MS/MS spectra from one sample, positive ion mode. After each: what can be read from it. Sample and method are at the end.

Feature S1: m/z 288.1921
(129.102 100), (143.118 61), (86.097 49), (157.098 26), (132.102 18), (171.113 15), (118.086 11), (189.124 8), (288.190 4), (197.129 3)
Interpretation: Likely formula C13H25N3O4 ([M+H]+, ion C13H26N3O4+). Estimated probability 0.97. Retention time: 2.1 min.
Annotated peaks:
  86.097 C5H12N+
  118.086 C5H12NO2+ (C8H14N2O2 lost)
  129.102 C6H13N2O+ (C7H13NO3 lost)
  132.102 C6H14NO2+ (C7H12N2O2 lost)
  143.118 C7H15N2O+ (C6H11NO3 lost)
  157.098 C7H13N2O2+ (C6H13NO2 lost)
  171.113 C8H15N2O2+ (C5H11NO2 lost)
  189.124 C8H17N2O3+ (C5H9NO lost)
  288.190 C13H26N3O4+ precursor
Ranked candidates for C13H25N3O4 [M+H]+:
  Gly-Val-Leu, CC(C)CC(NC(=O)C(NC(=O)CN)C(C)C)C(=O)O (10%)
  Gly-Leu-Val, CC(C)CC(NC(=O)CN)C(=O)NC(C(=O)O)C(C)C (8%)
  Leu-Gly-Val, CC(C)CC(N)C(=O)NCC(=O)NC(C(=O)O)C(C)C (7%)
  Gly-Ile-Val, CCC(C)C(NC(=O)CN)C(=O)NC(C(=O)O)C(C)C (6%)
  Gly-Val-Ile, CCC(C)C(NC(=O)C(NC(=O)CN)C(C)C)C(=O)O (5%)
  something else (64%)

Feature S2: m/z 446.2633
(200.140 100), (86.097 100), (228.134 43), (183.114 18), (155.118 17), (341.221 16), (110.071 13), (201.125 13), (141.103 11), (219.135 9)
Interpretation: Likely formula C19H35N5O7 ([M+H]+, ion C19H36N5O7+). Estimated probability 0.96. Retention time: 2.1 min.
Annotated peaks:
  86.097 C5H12N+
  110.071 C5H8N3+
  141.103 C7H13N2O+
  155.118 C8H15N2O+
  183.114 C9H15N2O2+
  200.140 C9H18N3O2+
  201.125 C9H17N2O3+
  219.135 C9H19N2O4+
  228.134 C10H18N3O3+
Ranked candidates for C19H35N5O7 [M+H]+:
  Asn-Leu-Leu-Ser, CC(C)CC(NC(=O)C(N)CC(N)=O)C(=O)NC(CC(C)C)C(=O)NC(CO)C(=O)O (15%)
  something else (85%)

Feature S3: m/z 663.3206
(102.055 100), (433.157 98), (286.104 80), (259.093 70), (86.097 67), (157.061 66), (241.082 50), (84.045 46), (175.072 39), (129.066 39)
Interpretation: Likely formula C27H46N6O13 ([M+H]+, ion C27H47N6O13+). Estimated probability 0.97. Retention time: 2.1 min.
Annotated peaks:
  84.045 C4H6NO+
  86.097 C5H12N+
  102.055 C4H8NO2+
  129.066 C5H9N2O2+
  157.061 C6H9N2O3+
  175.072 C6H11N2O4+
  241.082 C10H13N2O5+
  259.093 C10H15N2O6+
  286.104 C11H16N3O6+
  433.157 C16H25N4O10+

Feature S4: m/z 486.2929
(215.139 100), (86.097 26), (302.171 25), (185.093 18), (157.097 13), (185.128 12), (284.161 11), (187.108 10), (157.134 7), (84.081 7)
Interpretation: Likely formula C22H39N5O7 ([M+H]+, ion C22H40N5O7+). Estimated probability 0.96. Retention time: 2.1 min.
Annotated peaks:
  84.081 C5H10N+
  86.097 C5H12N+
  157.097 C7H13N2O2+
  157.134 C8H17N2O+
  185.093 C8H13N2O3+
  185.128 C9H17N2O2+
  187.108 C8H15N2O3+
  215.139 C10H19N2O3+
  284.161 C13H22N3O4+
  302.171 C13H24N3O5+ (C9H16N2O2 lost)
Ranked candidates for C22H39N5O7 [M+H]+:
  CC(C)CC(N)C(=O)NC(C)C(=O)NC(CO)C(=O)N1CCCC1C(=O)NC(C(=O)O)C(C)C (in silico) (9%)
  CC(C)CC(NC(=O)C(C)N)C(=O)NC(CO)C(=O)N1CCCC1C(=O)NC(C(=O)O)C(C)C (in silico) (3%)
  something else (88%)

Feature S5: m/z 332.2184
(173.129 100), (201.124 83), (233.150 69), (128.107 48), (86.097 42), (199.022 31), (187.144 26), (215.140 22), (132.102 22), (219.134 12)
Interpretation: Likely formula C15H29N3O5 ([M+H]+, ion C15H30N3O5+). Likely class: Polypeptides. Estimated probability 0.97. Retention time: 2.1 min.
Annotated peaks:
  86.097 C5H12N+
  128.107 C7H14NO+
  132.102 C6H14NO2+
  173.129 C8H17N2O2+ (C7H13NO3 lost)
  187.144 C9H19N2O2+ (C6H11NO3 lost)
  201.124 C9H17N2O3+ (C6H13NO2 lost)
  215.140 C10H19N2O3+ (C5H11NO2 lost)
  219.134 C9H19N2O4+ (C6H11NO lost)
  233.150 C10H21N2O4+ (C5H9NO lost)
Ranked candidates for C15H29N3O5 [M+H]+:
  Val-Thr-Ile, CCC(C)C(NC(=O)C(NC(=O)C(N)C(C)C)C(C)O)C(=O)O (8%)
  Val-Thr-Leu, CC(C)CC(NC(=O)C(NC(=O)C(N)C(C)C)C(C)O)C(=O)O (6%)
  something else (86%)

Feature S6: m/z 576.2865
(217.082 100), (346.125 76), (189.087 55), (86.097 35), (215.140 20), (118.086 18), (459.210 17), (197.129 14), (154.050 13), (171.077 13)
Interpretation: Likely formula C24H41N5O11 ([M+H]+, ion C24H42N5O11+). Estimated probability 0.98. Retention time: 2.1 min.
Annotated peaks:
  86.097 C5H12N+
  118.086 C5H12NO2+
  154.050 C7H8NO3+
  171.077 C7H11N2O3+
  189.087 C7H13N2O4+
  197.129 C10H17N2O2+
  215.140 C10H19N2O3+
  217.082 C8H13N2O5+
  346.125 C13H20N3O8+
  459.210 C19H31N4O9+ (C5H11NO2 lost)

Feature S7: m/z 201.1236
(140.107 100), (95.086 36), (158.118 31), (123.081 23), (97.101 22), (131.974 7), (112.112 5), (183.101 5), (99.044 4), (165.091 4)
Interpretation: Ion formula C9H17N2O3+; adduct and structure open. May be an in-source fragment. Estimated probability 1.00. Retention time: 2.1 min.
Annotated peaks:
  95.086 C7H11+ (C2H6N2O3 lost)
  97.101 C7H13+ (C2H4N2O3 lost)
  112.112 C7H14N+ (C2H3NO3 lost)
  123.081 C8H11O+ (CH6N2O2 lost)
  140.107 C8H14NO+ (CH3NO2 lost)
  158.118 C8H16NO2+ (HNCO lost)

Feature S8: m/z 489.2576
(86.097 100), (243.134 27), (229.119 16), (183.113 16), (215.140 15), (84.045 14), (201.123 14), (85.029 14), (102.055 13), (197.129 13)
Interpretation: Likely formula C21H36N4O9 ([M+H]+, ion C21H37N4O9+). Estimated probability 0.91. Retention time: 2.1 min.
Annotated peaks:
  84.045 C4H6NO+
  85.029 C4H5O2+
  86.097 C5H12N+
  102.055 C4H8NO2+
  183.113 C9H15N2O2+
  197.129 C10H17N2O2+
  201.123 C9H17N2O3+
  215.140 C10H19N2O3+
  229.119 C10H17N2O4+
  243.134 C11H19N2O4+

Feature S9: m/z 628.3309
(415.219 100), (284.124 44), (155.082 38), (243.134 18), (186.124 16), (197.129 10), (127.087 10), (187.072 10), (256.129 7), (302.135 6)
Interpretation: Likely formula C27H45N7O10 ([M+H]+, ion C27H46N7O10+). Estimated probability 0.98. Retention time: 2.1 min.
Annotated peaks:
  127.087 C6H11N2O+
  155.082 C7H11N2O2+
  186.124 C8H16N3O2+
  187.072 C7H11N2O4+
  197.129 C10H17N2O2+
  243.134 C11H19N2O4+
  256.129 C11H18N3O4+
  284.124 C12H18N3O5+
  302.135 C12H20N3O6+
  415.219 C18H31N4O7+
Ranked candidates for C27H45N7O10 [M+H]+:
  CCC(C)C(NC(=O)C(CCC(=O)O)NC(=O)CNC(=O)C1CCCN1C(=O)C(NC(=O)C(N)CC(N)=O)C(C)C)C(=O)O (in silico) (8%)
  CC(C)CC(NC(=O)C(CCC(=O)O)NC(=O)CNC(=O)C1CCCN1C(=O)C(NC(=O)C(N)CC(N)=O)C(C)C)C(=O)O (in silico) (3%)
  something else (89%)

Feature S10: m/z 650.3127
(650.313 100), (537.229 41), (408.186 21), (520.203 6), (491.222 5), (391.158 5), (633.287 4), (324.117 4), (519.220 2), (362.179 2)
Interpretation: Likely formula C27H45N7O10 ([M+Na]+, ion C27H45N7NaO10+). Estimated probability 0.95. Retention time: 2.1 min.
Annotated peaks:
  491.222 C20H32N6NaO7+ (C7H13NO3 lost)
  520.203 C21H31N5NaO9+ (C6H14N2O lost)
  537.229 C21H34N6NaO9+ (C6H11NO lost)
  633.287 C27H42N6NaO10+ (NH3 lost)
  650.313 C27H45N7NaO10+ precursor

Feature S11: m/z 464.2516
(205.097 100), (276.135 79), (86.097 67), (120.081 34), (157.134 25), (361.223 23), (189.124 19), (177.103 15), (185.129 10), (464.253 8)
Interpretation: Likely formula C22H33N5O6 ([M+H]+, ion C22H34N5O6+). Likely class: Polypeptides. Estimated probability 0.94. Retention time: 2.1 min.
Annotated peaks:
  86.097 C5H12N+
  120.081 C8H10N+
  157.134 C8H17N2O+
  177.103 C10H13N2O+
  185.129 C9H17N2O2+
  189.124 C8H17N2O3+
  205.097 C11H13N2O2+
  276.135 C14H18N3O3+ (C8H16N2O3 lost)
  361.223 C19H29N4O3+ (C3H5NO3 lost)
  464.253 C22H34N5O6+ precursor
Ranked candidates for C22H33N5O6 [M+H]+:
  CCC(C)C(NC(=O)C(C)NC(=O)CNC(=O)C(N)Cc1ccccc1)C(=O)NCC(=O)O (in silico) (16%)
  something else (84%)

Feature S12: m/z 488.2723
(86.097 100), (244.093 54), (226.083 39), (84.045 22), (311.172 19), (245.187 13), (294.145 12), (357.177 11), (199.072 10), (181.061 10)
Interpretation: Likely formula C21H37N5O8 ([M+H]+, ion C21H38N5O8+). Estimated probability 0.98. Retention time: 2.2 min.
Annotated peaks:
  84.045 C4H6NO+
  86.097 C5H12N+
  181.061 C8H9N2O3+
  199.072 C8H11N2O4+
  226.083 C9H12N3O4+
  244.093 C9H14N3O5+
  245.187 C12H25N2O3+
  294.145 C14H20N3O4+ (C7H18N2O4 lost)
  311.172 C14H23N4O4+ (C7H15NO4 lost)
  357.177 C15H25N4O6+ (C6H13NO2 lost)

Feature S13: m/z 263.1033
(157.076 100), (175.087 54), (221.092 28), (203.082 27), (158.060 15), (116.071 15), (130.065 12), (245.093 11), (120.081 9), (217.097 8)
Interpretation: Likely formula C13H14N2O4 ([M+H]+, ion C13H15N2O4+). Estimated probability 0.99. Retention time: 2.2 min.
Annotated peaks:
  116.071 C5H10NO2+ (C8H5NO2 lost)
  120.081 C8H10N+ (C5H5NO4 lost)
  130.065 C9H8N+ (C4H7NO4 lost)
  157.076 C10H9N2+ (C3H6O4 lost)
  158.060 C10H8NO+ (C3H7NO3 lost)
  175.087 C10H11N2O+ (C3H4O3 lost)
  203.082 C11H11N2O2+ (C2H4O2 lost)
  217.097 C12H13N2O2+ (CH2O2 lost)
  221.092 C11H13N2O3+ (C2H2O lost)
  245.093 C13H13N2O3+ (H2O lost)
Ranked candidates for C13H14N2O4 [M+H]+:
  CC(=O)N1C(C(=O)O)CC2(O)c3ccccc3NC12 (40%)
  2-acetamido-3-(2-oxo-1,3-dihydroindol-3-yl)propanoic acid, CC(=O)NC(CC1C(=O)Nc2ccccc21)C(=O)O (16%)
  something else (44%)

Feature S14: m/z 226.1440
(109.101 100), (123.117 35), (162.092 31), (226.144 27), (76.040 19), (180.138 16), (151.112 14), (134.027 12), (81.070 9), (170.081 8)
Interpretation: Likely formula C12H19NO3 ([M+H]+, ion C12H20NO3+). Estimated probability 0.73. Retention time: 2.2 min.
Annotated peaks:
  76.040 C2H6NO2+ (C10H14O lost)
  81.070 C6H9+ (C6H11NO3 lost)
  109.101 C8H13+ (C4H7NO3 lost)
  123.117 C9H15+ (C3H5NO3 lost)
  151.112 C10H15O+ (C2H5NO2 lost)
  162.092 C10H12NO+ (C2H8O2 lost)
  170.081 C8H12NO3+ (C4H8 lost)
  180.138 C11H18NO+ (CH2O2 lost)
  226.144 C12H20NO3+ precursor

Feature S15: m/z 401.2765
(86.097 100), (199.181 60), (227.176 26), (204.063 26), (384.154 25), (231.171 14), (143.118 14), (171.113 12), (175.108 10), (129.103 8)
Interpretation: Likely formula C19H36N4O5 ([M+H]+, ion C19H37N4O5+). Estimated probability 0.97. Retention time: 2.2 min.
Annotated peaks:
  86.097 C5H12N+
  129.103 C6H13N2O+
  143.118 C7H15N2O+
  171.113 C8H15N2O2+
  175.108 C7H15N2O3+
  199.181 C11H23N2O+
  227.176 C12H23N2O2+ (C7H14N2O3 lost)
  231.171 C11H23N2O3+ (C8H14N2O2 lost)

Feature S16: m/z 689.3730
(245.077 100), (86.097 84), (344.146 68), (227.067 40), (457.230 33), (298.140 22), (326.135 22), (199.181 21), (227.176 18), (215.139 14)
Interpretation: Likely formula C30H52N6O12 ([M+H]+, ion C30H53N6O12+). Estimated probability 0.98. Retention time: 2.2 min.
Annotated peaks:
  86.097 C5H12N+
  199.181 C11H23N2O+
  215.139 C10H19N2O3+
  227.067 C9H11N2O5+
  227.176 C12H23N2O2+
  245.077 C9H13N2O6+
  298.140 C13H20N3O5+
  326.135 C14H20N3O6+
  344.146 C14H22N3O7+

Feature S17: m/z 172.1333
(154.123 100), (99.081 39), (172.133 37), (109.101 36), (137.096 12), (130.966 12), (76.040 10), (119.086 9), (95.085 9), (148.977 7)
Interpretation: Ion formula C9H18NO2+; adduct and structure open. Estimated probability 1.00. Retention time: 2.2 min.
Annotated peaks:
  76.040 C2H6NO2+ (C7H12 lost)
  95.085 C7H11+ (C2H7NO2 lost)
  99.081 C6H11O+ (C3H7NO lost)
  109.101 C8H13+ (CH5NO2 lost)
  119.086 C9H11+ (2 H2O + NH3 lost)
  137.096 C9H13O+ (H2O + NH3 lost)
  154.123 C9H16NO+ (H2O lost)
  172.133 C9H18NO2+ precursor

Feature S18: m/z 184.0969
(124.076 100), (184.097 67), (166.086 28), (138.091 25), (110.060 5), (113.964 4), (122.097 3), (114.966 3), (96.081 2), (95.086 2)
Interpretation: Likely formula C9H13NO3 ([M+H]+, ion C9H14NO3+). Estimated probability 0.92. Retention time: 2.3 min.
Annotated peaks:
  110.060 C6H8NO+ (C3H6O2 lost)
  124.076 C7H10NO+ (C2H4O2 lost)
  138.091 C8H12NO+ (CH2O2 lost)
  166.086 C9H12NO2+ (H2O lost)
  184.097 C9H14NO3+ precursor
Ranked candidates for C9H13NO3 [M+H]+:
  CC1(C)OC(=O)C2C(=O)NCCC21 (7%)
  O=C(O)CC12CCCN1C(=O)CC2 (in silico) (4%)
  something else (89%)

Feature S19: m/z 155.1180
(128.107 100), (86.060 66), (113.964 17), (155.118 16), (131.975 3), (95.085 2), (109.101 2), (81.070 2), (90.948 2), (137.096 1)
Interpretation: Likely formula C8H14N2O ([M+H]+, ion C8H15N2O+). Estimated probability 0.90. Retention time: 2.3 min.
Annotated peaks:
  86.060 C4H8NO+ (C4H7N lost)
  128.107 C7H14NO+ (HCN lost)
  155.118 C8H15N2O+ precursor
Ranked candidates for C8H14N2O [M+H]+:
  4-propan-2-ylmorpholine-3-carbonitrile, CC(C)N1CCOCC1C#N (14%)
  2-methyl-2-morpholin-4-ylpropanenitrile, CC(C)(C#N)N1CCOCC1 (3%)
  something else (83%)

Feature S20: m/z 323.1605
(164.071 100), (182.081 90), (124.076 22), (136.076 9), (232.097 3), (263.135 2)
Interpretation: Best ion formula, uncertain: C16H23N2O5+. Estimated probability 0.51. Retention time: 2.3 min.
Annotated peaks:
  124.076 C7H10NO+ (C9H13NO4 lost)
  136.076 C8H10NO+ (C8H13NO4 lost)
  164.071 C9H10NO2+ (C7H13NO3 lost)
  182.081 C9H12NO3+ (C7H11NO2 lost)

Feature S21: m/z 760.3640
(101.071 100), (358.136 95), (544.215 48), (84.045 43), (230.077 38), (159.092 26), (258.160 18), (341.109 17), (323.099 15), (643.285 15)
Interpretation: Likely formula C34H49N9O11 ([M+H]+, ion C34H50N9O11+). Estimated probability 0.95. Retention time: 2.3 min.
Annotated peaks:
  84.045 C4H6NO+
  101.071 C4H9N2O+
  159.092 C10H11N2+
  230.077 C8H12N3O5+
  258.160 C15H20N3O+
  544.215 C24H30N7O8+
Ranked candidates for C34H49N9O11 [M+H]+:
  CC(C)C(NC(=O)C(NC(=O)C(Cc1c[nH]c2ccccc12)NC(=O)C(CCC(N)=O)NC(=O)C(CC(=O)O)NC(=O)C(N)CC(N)=O)C(C)C)C(=O)O (in silico) (20%)
  something else (80%)

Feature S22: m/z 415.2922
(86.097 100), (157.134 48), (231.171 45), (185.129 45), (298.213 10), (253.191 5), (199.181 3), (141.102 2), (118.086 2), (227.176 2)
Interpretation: Likely formula C20H38N4O5 ([M+H]+, ion C20H39N4O5+). Estimated probability 1.00. Retention time: 2.3 min.
Annotated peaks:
  86.097 C5H12N+
  157.134 C8H17N2O+
  185.129 C9H17N2O2+
  231.171 C11H23N2O3+ (C9H16N2O2 lost)
  253.191 C14H25N2O2+ (C6H14N2O3 lost)
  298.213 C15H28N3O3+ (C5H11NO2 lost)

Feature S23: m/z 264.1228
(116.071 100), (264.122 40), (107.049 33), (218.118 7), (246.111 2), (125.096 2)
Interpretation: Likely formula C14H17NO4 ([M+H]+, ion C14H18NO4+). Estimated probability 1.00. Retention time: 2.3 min.
Annotated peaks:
  107.049 C7H7O+ (C7H11NO3 lost)
  116.071 C5H10NO2+ (C9H8O2 lost)
  218.118 C13H16NO2+ (CH2O2 lost)
  264.122 C14H18NO4+ precursor
Ranked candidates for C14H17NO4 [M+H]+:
  O=C(O)C1CCCN1C(=O)CCc1ccc(O)cc1 (in silico) (21%)
  something else (79%)

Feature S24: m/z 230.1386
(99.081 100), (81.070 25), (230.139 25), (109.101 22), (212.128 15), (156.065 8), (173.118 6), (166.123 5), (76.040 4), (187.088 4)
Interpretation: Ion formula C11H20NO4+; adduct and structure open. Estimated probability 1.00. Retention time: 2.4 min.
Annotated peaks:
  76.040 C2H6NO2+ (C9H14O2 lost)
  81.070 C6H9+ (C5H11NO4 lost)
  99.081 C6H11O+ (C5H9NO3 lost)
  109.101 C8H13+ (C3H7NO4 lost)
  156.065 C7H10NO3+ (C4H10O lost)
  166.123 C10H16NO+ (CH2O2 + H2O lost)
  173.118 C9H17O3+ (C2H3NO lost)
  212.128 C11H18NO3+ (H2O lost)
  230.139 C11H20NO4+ precursor

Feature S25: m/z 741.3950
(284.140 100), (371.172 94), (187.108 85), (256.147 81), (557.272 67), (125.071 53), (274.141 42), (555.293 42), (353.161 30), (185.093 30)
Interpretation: Likely formula C36H52N8O9 ([M+H]+, ion C36H53N8O9+). Likely class: Polypeptides. Estimated probability 0.97. Retention time: 2.4 min.
Annotated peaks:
  125.071 C6H9N2O+
  185.093 C8H13N2O3+
  187.108 C8H15N2O3+
  256.147 C17H20O2+•
  274.141 C12H16N7O+
  284.140 C16H18N3O2+
  555.293 C28H39N6O6+ (C8H14N2O3 lost)
  557.272 C27H37N6O7+ (C9H16N2O2 lost)
Ranked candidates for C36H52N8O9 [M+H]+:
  CCC(C)C(NC(=O)C(C)N)C(=O)N1CCCC1C(=O)NC(Cc1c[nH]c2ccccc12)C(=O)NC(CO)C(=O)N1CCCC1C(=O)NC(C)C(=O)O (in silico) (12%)
  something else (88%)

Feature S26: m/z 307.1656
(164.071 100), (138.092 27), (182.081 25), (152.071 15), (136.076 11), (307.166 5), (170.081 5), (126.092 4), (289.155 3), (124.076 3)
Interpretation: Ion formula C16H23N2O4+; adduct and structure open. Estimated probability 0.99. Retention time: 2.4 min.
Annotated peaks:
  126.092 C7H12NO+ (C9H11NO3 lost)
  136.076 C8H10NO+ (C8H13NO3 lost)
  138.092 C8H12NO+ (C8H11NO3 lost)
  152.071 C8H10NO2+ (C8H13NO2 lost)
  164.071 C9H10NO2+ (C7H13NO2 lost)
  170.081 C8H12NO3+ (C8H11NO lost)
  182.081 C9H12NO3+ (C7H11NO lost)
  307.166 C16H23N2O4+ precursor

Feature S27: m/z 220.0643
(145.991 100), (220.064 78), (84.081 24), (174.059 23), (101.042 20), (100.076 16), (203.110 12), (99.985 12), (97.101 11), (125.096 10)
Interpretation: Likely formula C8H13NO4S ([M+H]+, ion C8H14NO4S+). Estimated probability 0.77. Retention time: 2.4 min.
Annotated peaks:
  84.081 C5H10N+ (C3H4O4S lost)
  97.101 C7H13+ (CHNO4S lost)
  99.985 C3H2NOS+ (C5H12O3 lost)
  100.076 C5H10NO+ (C3H4O3S lost)
  101.042 C5H9S+ (C3H5NO4 lost)
  125.096 C8H13O+ (HNO3S lost)
  145.991 C4H4NO3S+ (C4H10O lost)
  174.059 C7H12NO2S+ (CH2O2 lost)
  220.064 C8H14NO4S+ precursor

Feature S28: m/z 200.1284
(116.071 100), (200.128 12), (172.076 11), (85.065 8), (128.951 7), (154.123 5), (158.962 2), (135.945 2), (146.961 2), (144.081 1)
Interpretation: Likely formula C10H17NO3 ([M+H]+, ion C10H18NO3+). Likely class: Carboxylic acids and derivatives. Estimated probability 0.94. Retention time: 2.5 min.
Annotated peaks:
  85.065 C5H9O+ (C5H9NO2 lost)
  116.071 C5H10NO2+ (C5H8O lost)
  154.123 C9H16NO+ (CH2O2 lost)
  200.128 C10H18NO3+ precursor
Ranked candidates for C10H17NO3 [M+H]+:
  1-(3-methylbutanoyl)pyrrolidine-2-carboxylic acid, CC(C)CC(=O)N1CCCC1C(=O)O (15%)
  1-(2-methylbutanoyl)pyrrolidine-2-carboxylic acid, CCC(C)C(=O)N1CCCC1C(=O)O (6%)
  1-pentanoylpyrrolidine-2-carboxylic acid, CCCCC(=O)N1CCCC1C(=O)O (in silico) (3%)
  something else (76%)

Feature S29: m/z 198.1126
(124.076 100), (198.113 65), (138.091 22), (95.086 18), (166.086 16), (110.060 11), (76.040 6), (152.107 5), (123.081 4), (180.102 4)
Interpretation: Likely formula C10H15NO3 ([M+H]+, ion C10H16NO3+). Estimated probability 0.72. Retention time: 2.5 min.
Annotated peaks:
  76.040 C2H6NO2+ (C8H10O lost)
  95.086 C7H11+ (C3H5NO3 lost)
  110.060 C6H8NO+ (C4H8O2 lost)
  123.081 C8H11O+ (C2H5NO2 lost)
  124.076 C7H10NO+ (C3H6O2 lost)
  138.091 C8H12NO+ (C2H4O2 lost)
  152.107 C9H14NO+ (CH2O2 lost)
  166.086 C9H12NO2+ (CH4O lost)
  180.102 C10H14NO2+ (H2O lost)
  198.113 C10H16NO3+ precursor

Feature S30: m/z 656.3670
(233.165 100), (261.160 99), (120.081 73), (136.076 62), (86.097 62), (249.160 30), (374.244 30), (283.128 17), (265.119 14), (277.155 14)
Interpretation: Likely formula C34H49N5O8 ([M+H]+, ion C34H50N5O8+). Estimated probability 1.00. Retention time: 2.5 min.
Annotated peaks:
  86.097 C5H12N+
  120.081 C8H10N+
  136.076 C8H10NO+
  233.165 C14H21N2O+
  249.160 C14H21N2O2+
  261.160 C15H21N2O2+
  265.119 C13H17N2O4+
  277.155 C15H21N2O3+
  374.244 C21H32N3O3+
Ranked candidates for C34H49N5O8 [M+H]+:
  CC(C)CC(NC(=O)C(N)Cc1ccccc1)C(=O)NC(CC(C)C)C(=O)NC(Cc1ccc(O)cc1)C(=O)NC(C(=O)O)C(C)O (in silico) (11%)
  something else (89%)

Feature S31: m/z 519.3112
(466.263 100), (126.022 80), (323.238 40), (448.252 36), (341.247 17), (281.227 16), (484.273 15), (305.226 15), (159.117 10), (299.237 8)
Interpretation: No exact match. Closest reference: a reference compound, CC(CCC(=O)O)C1CCC2C3C(O)CC4CC(NCCS(=O)(=O)O)CCC4(C)C3CCC12C ([M+NH4]+ 517.3306), shifted by +1.9793 (+O -CH2). That gives C25H43NO7S ([M+NH4]+). The formula is firmer than the structure. Retention time: 2.5 min.
Annotated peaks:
  126.022 C2H8NO3S+
  159.117 C12H15+
  341.247 C23H33O2+ (C2H14N2O5S lost)
  448.252 C25H38NO4S+ (H9NO3 lost)
  466.263 C25H40NO5S+ (2 H2O + NH3 lost)
  484.273 C25H42NO6S+ (H2O + NH3 lost)

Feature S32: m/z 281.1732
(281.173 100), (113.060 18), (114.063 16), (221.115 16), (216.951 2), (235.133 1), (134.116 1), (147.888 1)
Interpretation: Not annotated. Retention time: 2.5 min.

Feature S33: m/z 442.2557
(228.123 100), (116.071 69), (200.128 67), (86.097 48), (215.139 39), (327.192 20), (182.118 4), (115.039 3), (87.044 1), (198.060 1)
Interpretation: Likely formula C21H35N3O7 ([M+H]+, ion C21H36N3O7+). Estimated probability 0.98. Retention time: 2.5 min.
Annotated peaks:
  86.097 C5H12N+
  116.071 C5H10NO2+
  200.128 C10H18NO3+
  215.139 C10H19N2O3+
  228.123 C11H18NO4+
  327.192 C16H27N2O5+ (C5H9NO2 lost)
Ranked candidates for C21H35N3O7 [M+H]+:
  CC(C)CC(NC(=O)CCCC(=O)O)C(=O)NC(C(=O)N1CCCC1C(=O)O)C(C)C (in silico) (7%)
  CCC(C)C(NC(=O)CCCC(=O)O)C(=O)NC(C(=O)N1CCCC1C(=O)O)C(C)C (in silico) (4%)
  COC(=O)CCC(=O)NC(CC(C)C)C(=O)NC(C(=O)N1CCCC1C(=O)O)C(C)C (4%)
  something else (85%)

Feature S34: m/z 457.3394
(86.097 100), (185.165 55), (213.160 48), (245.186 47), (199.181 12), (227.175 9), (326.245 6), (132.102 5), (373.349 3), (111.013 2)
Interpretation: Likely formula C23H44N4O5 ([M+H]+, ion C23H45N4O5+). Estimated probability 0.97. Retention time: 2.5 min.
Annotated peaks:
  86.097 C5H12N+
  132.102 C6H14NO2+
  185.165 C10H21N2O+
  199.181 C11H23N2O+
  213.160 C11H21N2O2+
  227.175 C12H23N2O2+
  245.186 C12H25N2O3+
  326.245 C17H32N3O3+ (C6H13NO2 lost)

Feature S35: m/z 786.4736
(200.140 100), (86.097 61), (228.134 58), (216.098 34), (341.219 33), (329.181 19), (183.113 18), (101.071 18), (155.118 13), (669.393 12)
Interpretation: Likely formula C35H63N9O11 ([M+H]+, ion C35H64N9O11+). Likely class: Carboxylic acids and derivatives. Estimated probability 0.92. Retention time: 2.6 min.
Annotated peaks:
  86.097 C5H12N+
  101.071 C4H9N2O+
  155.118 C8H15N2O+
  183.113 C9H15N2O2+
  200.140 C9H18N3O2+
  216.098 C8H14N3O4+
  228.134 C10H18N3O3+
  341.219 C16H29N4O4+
  669.393 C30H53N8O9+ (C5H11NO2 lost)

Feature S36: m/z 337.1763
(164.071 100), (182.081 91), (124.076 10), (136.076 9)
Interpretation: Ion formula C17H25N2O5+; adduct and structure open. Another ion of the same compound would help confirm this. Estimated probability 0.96. Retention time: 2.6 min.
Annotated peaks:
  124.076 C7H10NO+
  136.076 C8H10NO+
  164.071 C9H10NO2+ (C8H15NO3 lost)
  182.081 C9H12NO3+ (C8H13NO2 lost)

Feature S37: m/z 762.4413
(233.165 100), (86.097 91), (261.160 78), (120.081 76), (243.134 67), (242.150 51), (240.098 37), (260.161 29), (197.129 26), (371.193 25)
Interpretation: Likely formula C37H59N7O10 ([M+H]+, ion C37H60N7O10+). Estimated probability 0.97. Retention time: 2.6 min.
Annotated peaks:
  86.097 C5H12N+
  120.081 C8H10N+
  197.129 C10H17N2O2+
  233.165 C14H21N2O+
  240.098 C10H14N3O4+
  242.150 C11H20N3O3+
  243.134 C11H19N2O4+
  260.161 C11H22N3O4+
  261.160 C15H21N2O2+

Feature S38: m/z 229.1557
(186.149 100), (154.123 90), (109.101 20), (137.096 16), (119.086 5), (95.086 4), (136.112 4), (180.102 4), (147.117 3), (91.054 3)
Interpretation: Ion formula C11H21N2O3+; adduct and structure open. Estimated probability 0.91. Retention time: 2.6 min.
Annotated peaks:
  95.086 C7H11+ (C4H10N2O3 lost)
  109.101 C8H13+ (C3H8N2O3 lost)
  119.086 C9H11+ (C2H10N2O3 lost)
  137.096 C9H13O+ (C2H8N2O2 lost)
  154.123 C9H16NO+ (C2H5NO2 lost)
  186.149 C10H20NO2+ (HNCO lost)
Ranked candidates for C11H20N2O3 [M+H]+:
  Desthiobiotin methyl ester, COC(=O)CCCCCC1NC(=O)NC1C (30%)
  something else (70%)

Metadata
Species: Mus musculus
MS platform: Q Exactive
Preparation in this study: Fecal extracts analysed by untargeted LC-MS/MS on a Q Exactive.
Study design: Fecal metabolomics of mice on normal chow or high-fat diet, given a bile salt hydrolase (BSH) treatment, an inactive BSH control, or a vehicle. The design tests how BSH activity and diet change the fecal metabolome.
Sample: treatment: vehicle; medium: high-fat diet; material: feces
Dataset: BSH diet mouse fecal QE
Keywords: bile, bile salt hydrolase, diet, fecal
